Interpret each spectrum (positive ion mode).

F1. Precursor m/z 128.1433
# top (over 50%)
128.1434 [C8H18N+ (precursor)]
# mid (4 to 15%)
72.0810 [C4H10N+] 100.1120 [C6H14N+]
# low (up to 4%)
53.8984 55.0547 [C4H7+] 59.9890 86.0601 88.0757 100.0756
ID: Composition C8H18N+; not identified further. Confidence 0.99. Retention time: 2.7 min.

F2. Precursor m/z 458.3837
# top (over 50%)
118.1227 [C6H16NO+] 270.2426 [C16H32NO2+]
# high (15 to 50%)
83.0858 [C6H11+] 100.1122 [C6H14N+] 288.2518
# mid (4 to 15%)
55.0548 [C4H7+] 69.0699 [C5H9+] 144.1025 [C7H14NO2+] 153.1271 [C10H17O+] 212.7940 271.2468
# low (up to 4%)
72.0535 79.9263 214.9670 223.8648 245.8111
ID: Ion C26H52NO5+, likely [M+H]+ of C26H51NO5; structure open. Class: Fatty Acyls. Confidence 0.99. Retention time: 2.7 min.

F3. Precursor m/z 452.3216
# top (over 50%)
89.0597 [C4H9O2+] 145.1223 [C8H17O2+] 155.0702 [C8H11O3+] 163.1328 [C8H19O3+]
# high (15 to 50%)
101.0961 [C6H13O+] 107.0702 [C4H11O3+] 111.0439 [C6H7O2+] 157.0858 [C8H13O3+] 217.1073 [C10H17O5+] 255.1582 317.1954
# mid (4 to 15%)
55.0547 [C4H7+] 57.0704 [C4H9+] 173.0802 [C8H13O4+] 261.1332 273.1702
# low (up to 4%)
53.9382 73.0650 129.0545 156.0734 164.1363 176.0019
ID: Bis[2-(2-butoxyethoxy)ethyl] hexandioate, CCCCOCCOCCOC(=O)CCCCC(=O)OCCOCCOCCCC or a close isomer (C22H42O8, [M+NH4]+). Confidence 0.95. Retention time: 10.6 min.
Ranked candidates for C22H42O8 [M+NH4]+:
36% Bis[2-(2-butoxyethoxy)ethyl] hexandioate, CCCCOCCOCCOC(=O)CCCCC(=O)OCCOCCOCCCC
3% bis[2-(2-butoxyethoxy)ethyl] 2-propylpropanedioate, CCCCOCCOCCOC(=O)C(CCC)C(=O)OCCOCCOCCCC
61% other

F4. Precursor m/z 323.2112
# top (over 50%)
91.0542 [C7H7+]
# high (15 to 50%)
198.1275 [C14H16N+] 323.2129 [C21H27N2O+ (precursor)]
# mid (4 to 15%)
181.1011 [C14H13+] 276.8492
# low (up to 4%)
55.9757 92.0575 236.8558 287.8621
ID: Ion C21H27N2O+, likely [M+H]+ of C21H26N2O; structure open. Confidence 0.98. Retention time: 10.5 min.
Ranked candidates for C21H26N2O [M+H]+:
35% 3-Cyclohexyl-1,1-dibenzylurea, O=C(NC1CCCCC1)N(Cc1ccccc1)Cc1ccccc1
65% other

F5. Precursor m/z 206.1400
# top (over 50%)
115.9641 124.0870 [C6H10N3+] 148.0869 [C8H10N3+] 165.1136 [C8H13N4+]
# high (15 to 50%)
83.0605 [C4H7N2+] 107.0603 [C6H7N2+] 113.9637 131.9741 133.9746
# mid (4 to 15%)
58.0656 [C3H8N+] 72.9374 114.9666 116.0529 123.0441 132.9761 166.0979 184.0016 189.0907 189.1136 [C10H13N4+] 190.0974 206.1418 [C10H16N5+ (precursor)]
# low (up to 4%)
80.9480 90.9766 147.0920 149.0597 149.0707 164.0816 165.9902
ID: Composition C10H16N5+; not identified further. Confidence 0.90. Retention time: 13.9 min.

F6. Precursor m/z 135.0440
# top (over 50%)
107.0492 [C7H7O+] 135.0442 [C8H7O2+ (precursor)]
# high (15 to 50%)
55.9348 76.9331 91.0542 [C7H7+] 107.0854 117.9597 125.9608
# mid (4 to 15%)
65.0386 [C5H5+] 96.9885 109.0561
ID: Composition C8H7O2+; not identified further. Possibly formed in the source. Confidence 0.99. Retention time: 9.7 min.

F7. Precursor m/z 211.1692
# top (over 50%)
97.0648 [C6H9O+] 211.1690 [C13H23O2+ (precursor)]
# high (15 to 50%)
57.0704 [C4H9+] 59.0497 [C3H7O+] 85.0285 [C4H5O2+] 99.0443 [C5H7O2+] 115.1119 [C7H15O+] 119.9573 128.9509 137.0960 [C9H13O+] 146.9614 147.9450 155.1067 [C9H15O2+]
# mid (4 to 15%)
67.0546 [C5H7+] 69.0703 [C5H9+] 71.0860 [C5H11+] 83.0858 [C6H11+] 95.0854 [C7H11+] 97.1012 [C7H13+] 109.1012 [C8H13+] 123.0802 [C8H11O+] 127.0755 [C7H11O2+] 129.9346 137.9675 141.0912 [C8H13O2+] 193.1588 [C13H21O+]
# low (up to 4%)
72.9380 113.0598
ID: Ion C13H23O2+, likely [M+H]+ of C13H22O2; structure open. Confidence 0.95. Retention time: 10.5 min.

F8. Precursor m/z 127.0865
# top (over 50%)
59.0608 [C2H7N2+] 85.0761 [C4H9N2+] 127.0867 [C6H11N2O+ (precursor)]
# high (15 to 50%)
58.0656 [C3H8N+] 69.0338 [C4H5O+] 86.0965
# mid (4 to 15%)
60.0448 [C2H6NO+] 68.0498 [C4H6N+] 69.0702 [C5H9+] 83.0604 [C4H7N2+] 85.0398 [C3H5N2O+] 86.0601 [C4H8NO+] 99.0916 [C5H11N2+] 109.0760 [C6H9N2+] 110.0599 [C6H8NO+]
# low (up to 4%)
56.0499 60.0642 70.0654 82.0653 [C5H8N+] 84.0444 [C4H6NO+] 84.0558 84.0638 84.0809 [C5H10N+] 86.0349 86.0791 97.0761 98.0714 118.9673
ID: Composition C6H11N2O+; not identified further. Confidence 1.00. Retention time: 13.8 min.

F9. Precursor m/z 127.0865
# top (over 50%)
59.0608 [C2H7N2+] 127.0865 [C6H11N2O+ (precursor)]
# high (15 to 50%)
69.0339 [C4H5O+] 85.0761 [C4H9N2+] 86.0965
# mid (4 to 15%)
57.9352 58.0656 [C3H8N+] 60.0448 [C2H6NO+] 68.0498 [C4H6N+] 70.0653 [C4H8N+] 83.0604 [C4H7N2+] 84.0445 [C4H6NO+] 84.0808 [C5H10N+] 85.0478 86.0601 [C4H8NO+] 99.0916 [C5H11N2+] 116.9718
# low (up to 4%)
56.0499 67.0544 69.0703 81.0697 82.0652 85.0398 86.0349 104.9520 109.0760 110.0600 110.0959
ID: Ion C6H11N2O+, likely [M+H]+ of C6H10N2O; structure open. Confidence 0.91. Retention time: 5.8 min.
Ranked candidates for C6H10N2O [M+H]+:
27% 2,4-dimethyl-4,5-dihydro-1H-pyrimidin-6-one, CC1=NC(C)CC(=O)N1
6% 2-methyl-1,4,5,6-tetrahydro-1,3-diazepin-7-one, CC1=NCCCC(=O)N1
67% other

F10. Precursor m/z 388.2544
# top (over 50%)
89.0597 [C4H9O2+]
# high (15 to 50%)
133.0861 [C6H13O3+] 371.2279 [C16H35O9+]
# mid (4 to 15%)
65.0391 [C5H5+] 89.0829 130.0150 131.0504 177.1121 [C8H17O4+]
ID: Octaethylene glycol, OCCOCCOCCOCCOCCOCCOCCOCCO or a close isomer (C16H34O9, [M+NH4]+). Confidence 0.92. Retention time: 9.9 min.
Ranked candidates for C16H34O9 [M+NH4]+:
45% Octaethylene glycol, OCCOCCOCCOCCOCCOCCOCCOCCO
55% other

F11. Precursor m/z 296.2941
# top (over 50%)
296.2940 [C19H38NO+ (precursor)]
# high (15 to 50%)
60.0448 [C2H6NO+] 69.0702 [C5H9+] 83.0857 [C6H11+] 254.2842 [C17H36N+]
# mid (4 to 15%)
57.0703 [C4H9+] 63.0531 71.0857 [C5H11+] 85.1011 [C6H13+] 90.9767 97.1012 [C7H13+] 111.1169 [C8H15+] 143.1785 [C10H23+] 155.9184 280.9261
ID: Composition C19H38NO+; not identified further. Confidence 1.00. Retention time: 5.8 min.

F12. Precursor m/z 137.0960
# top (over 50%)
95.0855 [C7H11+] 137.0962 [C9H13O+ (precursor)]
# high (15 to 50%)
67.0545 [C5H7+] 70.9422 81.0701 [C6H9+] 109.1012 [C8H13+]
# mid (4 to 15%)
88.9525 91.0545 [C7H7+] 93.0699 [C7H9+] 95.0496 [C6H7O+] 96.0450 109.0646 [C7H9O+] 111.9692 119.0859 [C9H11+] 132.9585
ID: Composition C9H13O+; not identified further. Confidence 1.00. Retention time: 10.2 min.

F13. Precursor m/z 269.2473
# top (over 50%)
69.0703 [C5H9+] 95.0853 [C7H11+] 109.1011 [C8H13+] 123.1169 [C9H15+]
# high (15 to 50%)
81.0700 [C6H9+] 83.0857 [C6H11+] 97.1012 [C7H13+] 111.1169 [C8H15+] 135.1167 [C10H15+] 137.1324 [C10H17+] 149.1326 163.1485 269.2473 [C17H33O2+ (precursor)]
# mid (4 to 15%)
53.0026 55.0546 [C4H7+] 57.0340 [C3H5O+] 57.0704 [C4H9+] 71.0857 [C5H11+] 99.0809 [C6H11O+] 107.0855 [C8H11+] 121.1009 [C9H13+] 127.1117 [C8H15O+] 151.1484 [C11H19+] 165.1643 [C12H21+] 177.1640 191.1802 [C14H23+]
ID: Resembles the [M+H]+ spectrum of FA 16:1 (m/z 255.2319); the precursor differs by +CH2. Likely C17H32O2, observed as [M+H]+. Most simply one more CH2 (methylated form or homolog), position undetermined. The scaffold is a hypothesis. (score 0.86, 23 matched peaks). Retention time: 10.6 min.

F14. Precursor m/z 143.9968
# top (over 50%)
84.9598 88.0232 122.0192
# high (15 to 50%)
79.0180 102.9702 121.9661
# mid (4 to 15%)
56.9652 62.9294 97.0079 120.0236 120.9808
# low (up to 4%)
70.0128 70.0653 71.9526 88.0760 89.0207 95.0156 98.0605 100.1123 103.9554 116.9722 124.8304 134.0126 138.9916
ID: Unassigned. Retention time: 10.1 min.

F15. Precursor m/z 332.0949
# top (over 50%)
314.0840 [C11H17NNaO8+] 332.0944 [C11H19NNaO9+ (precursor)]
# high (15 to 50%)
91.0542
# mid (4 to 15%)
119.8593 143.0314 [C4H8NaO4+] 176.0321 240.2707 252.0852 [C10H15NNaO5+] 272.0735 [C9H15NNaO7+] 277.8868 296.0740
# low (up to 4%)
56.0203
ID: C11H19NO9, [M+Na]+: N-acetylneuraminate or an isomer (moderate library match). CC(=O)NC1C(O)CC(O)(C(=O)O)OC1C(O)C(O)CO. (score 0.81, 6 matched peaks). Retention time: 13.8 min.

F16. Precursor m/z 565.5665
# top (over 50%)
282.2788 [C18H36NO+] 310.3094 [C20H40NO+]
# high (15 to 50%)
309.3264 [C20H41N2+]
# mid (4 to 15%)
175.1303 213.0136 220.0733 281.2951 [C18H37N2+] 299.3061 [C18H39N2O+] 311.3140 327.3369 [C20H43N2O+] 336.2776 366.2359 472.3191
# low (up to 4%)
51.0215
ID: Ion C36H73N2O2+, likely [M+H]+ of C36H72N2O2; structure open. Confidence 0.98. Retention time: 3.4 min.
Ranked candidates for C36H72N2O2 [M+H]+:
51% N-[2-(hexadecanoylamino)ethyl]octadecanamide, CCCCCCCCCCCCCCCCCC(=O)NCCNC(=O)CCCCCCCCCCCCCCC
49% other

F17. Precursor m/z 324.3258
# top (over 50%)
324.3260 [C21H42NO+ (precursor)]
# high (15 to 50%)
57.0704 [C4H9+] 60.0448 [C2H6NO+] 69.0703 [C5H9+] 71.0859 [C5H11+] 83.0856 [C6H11+] 97.1013 [C7H13+] 282.3159 [C19H40N+]
# mid (4 to 15%)
55.0547 [C4H7+] 85.1014 [C6H13+] 111.1169 [C8H15+]
# low (up to 4%)
56.0577 125.1324 [C9H17+] 310.9123
ID: Composition C21H42NO+; not identified further. Confidence 1.00. Retention time: 13.9 min.

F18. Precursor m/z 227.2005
# top (over 50%)
69.0702 [C5H9+] 95.0855 [C7H11+] 109.1013 [C8H13+] 121.1011 [C9H13+] 135.1165 149.1326 [C11H17+] 151.1481 [C11H19+] 191.1794 [C14H23+]
# high (15 to 50%)
55.0547 [C4H7+] 81.0699 [C6H9+] 83.0857 [C6H11+] 90.9765 107.0856 [C8H11+] 123.1172 [C9H15+] 186.1853
# mid (4 to 15%)
57.0702 [C4H9+] 67.0545 [C5H7+] 85.0648 [C5H9O+] 93.0698 [C7H9+] 97.1011 [C7H13+] 99.0803 [C6H11O+] 111.1166 [C8H15+] 123.9814 125.0961 [C8H13O+] 127.1119 [C8H15O+] 152.0689 192.1805 227.2001 [C14H27O2+ (precursor)]
ID: Ion C14H27O2+, likely [M+H]+ of C14H26O2; structure open. Confidence 0.96. Retention time: 10.5 min.

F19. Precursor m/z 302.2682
# top (over 50%)
302.2688 [C17H36NO3+ (precursor)]
# high (15 to 50%)
73.0287 [C3H5O2+] 256.2634 [C16H34NO+]
# mid (4 to 15%)
88.0758 [C4H10NO+] 102.0913 [C5H12NO+] 230.2480 [C14H32NO+]
# low (up to 4%)
70.0654 [C4H8N+] 75.0719 103.0389 [C4H7O3+] 209.8754 238.8767 284.2591 [C17H34NO2+]
ID: Ion formula probably C17H36NO3+. Confidence 0.51. Retention time: 5.9 min.

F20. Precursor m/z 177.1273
# top (over 50%)
107.0854 [C8H11+] 119.0855 [C9H11+] 121.1010 [C9H13+] 159.1169 [C12H15+] 177.1270 [C12H17O+ (precursor)]
# high (15 to 50%)
88.0217 119.0490 [C8H7O+] 149.1329 [C11H17+] 153.9365
# mid (4 to 15%)
58.0655 69.0336 [C4H5O+] 91.0542 [C7H7+] 93.0700 [C7H9+] 94.8993 111.9692 131.0850 [C10H11+] 135.1170 [C10H15+] 154.9741 171.9476
# low (up to 4%)
67.0055
ID: Composition C12H17O+; not identified further. Confidence 1.00. Retention time: 10.2 min.

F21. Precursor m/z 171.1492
# top (over 50%)
89.0710 [C3H9N2O+] 171.1495 [C9H19N2O+ (precursor)]
# high (15 to 50%)
72.0446 [C3H6NO+] 116.9719
# mid (4 to 15%)
83.0857 [C6H11+] 102.9775
ID: Ion C9H19N2O+, likely [M+H]+ of C9H18N2O; structure open. Confidence 0.94. Retention time: 13.3 min.
Ranked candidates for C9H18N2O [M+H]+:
26% 3-Cyclohexyl-1,1-dimethylurea, CN(C)C(=O)NC1CCCCC1
74% other

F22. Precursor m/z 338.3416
# top (over 50%)
338.3409 [C22H44NO+ (precursor)]
# high (15 to 50%)
69.0702 [C5H9+] 83.0855 [C6H11+] 219.8682
# mid (4 to 15%)
55.0547 [C4H7+] 57.0703 [C4H9+] 60.0448 [C2H6NO+] 71.0857 [C5H11+] 80.9481 82.9449 97.1012 [C7H13+] 111.1165 [C8H15+] 219.0830 296.3298
ID: Composition C22H44NO+; not identified further. Confidence 1.00. Retention time: 13.9 min.

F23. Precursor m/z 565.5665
# top (over 50%)
282.2789 [C18H36NO+] 310.3096 [C20H40NO+]
# high (15 to 50%)
281.2936 299.3059 [C18H39N2O+] 309.3257 [C20H41N2+] 327.3351
# mid (4 to 15%)
283.2835 310.3433 311.3138
# low (up to 4%)
239.1928 381.3908
ID: Ion C36H73N2O2+, likely [M+H]+ of C36H72N2O2; structure open. Confidence 0.99. Retention time: 3.9 min.
Ranked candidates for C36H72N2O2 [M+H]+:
51% N-[2-(hexadecanoylamino)ethyl]octadecanamide, CCCCCCCCCCCCCCCCCC(=O)NCCNC(=O)CCCCCCCCCCCCCCC
49% other

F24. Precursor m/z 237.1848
# top (over 50%)
137.0962 [C9H13O+] 237.1846 [C15H25O2+ (precursor)]
# high (15 to 50%)
95.0855 [C7H11+] 107.0856 [C8H11+] 109.1012 [C8H13+] 121.1011 [C9H13+] 151.1120 [C10H15O+] 161.1322 [C12H17+] 172.9896 175.1484 [C13H19+] 177.1273 [C12H17O+] 177.1639 [C13H21+] 179.1427 [C12H19O+] 201.1634 [C15H21+] 219.1739 [C15H23O+]
# mid (4 to 15%)
69.0703 [C5H9+] 83.0855 [C6H11+] 90.9769 97.0651 [C6H9O+] 111.0805 [C7H11O+] 119.0856 [C9H11+] 123.1166 [C9H15+] 125.0958 [C8H13O+] 133.1015 [C10H13+] 135.1167 [C10H15+] 159.1172 [C12H15+] 191.1425 [C13H19O+] 196.0060
ID: Composition C15H25O2+; not identified further. Confidence 1.00. Retention time: 10.4 min.

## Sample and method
Mass spectrometer: Q Exactive
Method: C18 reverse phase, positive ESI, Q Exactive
Run type: blank
Data set: ONR Primary Bile acids
Keywords: GNPS, Metabolomics, Bile acids
Accession: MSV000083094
